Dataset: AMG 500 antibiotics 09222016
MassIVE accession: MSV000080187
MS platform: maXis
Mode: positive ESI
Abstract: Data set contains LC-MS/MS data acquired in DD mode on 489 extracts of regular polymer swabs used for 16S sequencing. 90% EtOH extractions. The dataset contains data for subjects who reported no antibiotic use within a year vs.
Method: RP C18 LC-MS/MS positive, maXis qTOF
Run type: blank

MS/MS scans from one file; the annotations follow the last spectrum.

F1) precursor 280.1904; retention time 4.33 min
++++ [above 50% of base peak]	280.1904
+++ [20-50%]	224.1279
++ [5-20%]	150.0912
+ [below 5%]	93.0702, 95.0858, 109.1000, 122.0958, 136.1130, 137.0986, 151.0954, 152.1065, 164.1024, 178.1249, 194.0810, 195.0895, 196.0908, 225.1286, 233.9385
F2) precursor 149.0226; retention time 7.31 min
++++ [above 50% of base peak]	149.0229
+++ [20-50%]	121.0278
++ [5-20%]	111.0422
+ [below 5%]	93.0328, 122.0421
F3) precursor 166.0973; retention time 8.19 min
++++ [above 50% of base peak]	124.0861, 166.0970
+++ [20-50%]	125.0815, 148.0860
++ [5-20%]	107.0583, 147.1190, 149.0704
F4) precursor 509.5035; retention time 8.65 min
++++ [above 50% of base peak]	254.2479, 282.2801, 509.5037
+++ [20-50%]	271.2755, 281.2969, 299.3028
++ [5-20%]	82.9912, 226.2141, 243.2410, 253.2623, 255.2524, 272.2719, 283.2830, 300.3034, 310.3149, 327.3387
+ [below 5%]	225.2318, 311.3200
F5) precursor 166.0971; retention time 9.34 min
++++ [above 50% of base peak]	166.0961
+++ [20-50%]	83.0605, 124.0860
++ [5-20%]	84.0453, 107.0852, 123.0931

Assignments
F1 (280.1904): C16H26NO3+; most likely C16H25NO3 as [M+H]+. No structure assigned.
Peak assignments: m/z 150.0912 C9H12NO+; m/z 152.1065 C9H14NO+; m/z 194.0810 C10H12NO3+; m/z 195.0895 C10H13NO3+•; m/z 224.1279 C12H18NO3+; m/z 280.1904 C16H26NO3+ (precursor)
F2 (149.0226): Ion formula C8H5O3+; adduct and structure open.
Peak assignments: m/z 93.0328 C6H5O+; m/z 121.0278 C7H5O2+; m/z 149.0229 C8H5O3+ (precursor)
F3 (166.0973): C8H12N3O+; most likely C8H11N3O as [M+H]+. No structure assigned.
Candidates for C8H11N3O [M+H]+, with the chance of each: 0.08 N-(2,5-dimethylpyrimidin-4-yl)acetamide, CC(=O)Nc1nc(C)ncc1C (in silico); 0.06 N-(2,6-dimethylpyrimidin-4-yl)acetamide, CC(=O)Nc1cc(C)nc(C)n1 (in silico); 0.06 N-(4,6-dimethylpyrimidin-2-yl)acetamide, CC(=O)Nc1nc(C)cc(C)n1; 0.80 other
Peak assignments: m/z 124.0861 C6H10N3+; m/z 148.0860 C8H10N3+; m/z 149.0704 C8H9N2O+; m/z 166.0970 C8H12N3O+ (precursor)
F4 (509.5035): C32H65N2O2+; most likely C32H64N2O2 as [M+H]+. No structure assigned.
Candidates for C32H64N2O2 [M+H]+, with the chance of each: 0.50 N-[2-(tetradecanoylamino)ethyl]hexadecanamide, CCCCCCCCCCCCCCCC(=O)NCCNC(=O)CCCCCCCCCCCCC; 0.50 other
Peak assignments: m/z 225.2318 C14H29N2+; m/z 253.2623 C16H33N2+; m/z 254.2479 C16H32NO+; m/z 271.2755 C16H35N2O+; m/z 282.2801 C18H36NO+; m/z 327.3387 C20H43N2O+; m/z 509.5037 C32H65N2O2+ (precursor)
F5 (166.0971): C8H12N3O+; most likely C8H11N3O as [M+H]+. No structure assigned.
Candidates for C8H11N3O [M+H]+, with the chance of each: 0.14 4-(1-methylpyrazol-3-yl)pyrrolidin-2-one, Cn1ccc(C2CNC(=O)C2)n1; 0.86 other
Peak assignments: m/z 83.0605 C4H7N2+; m/z 84.0453 C4H6NO+; m/z 124.0860 C6H10N3+; m/z 166.0961 C8H12N3O+ (precursor)
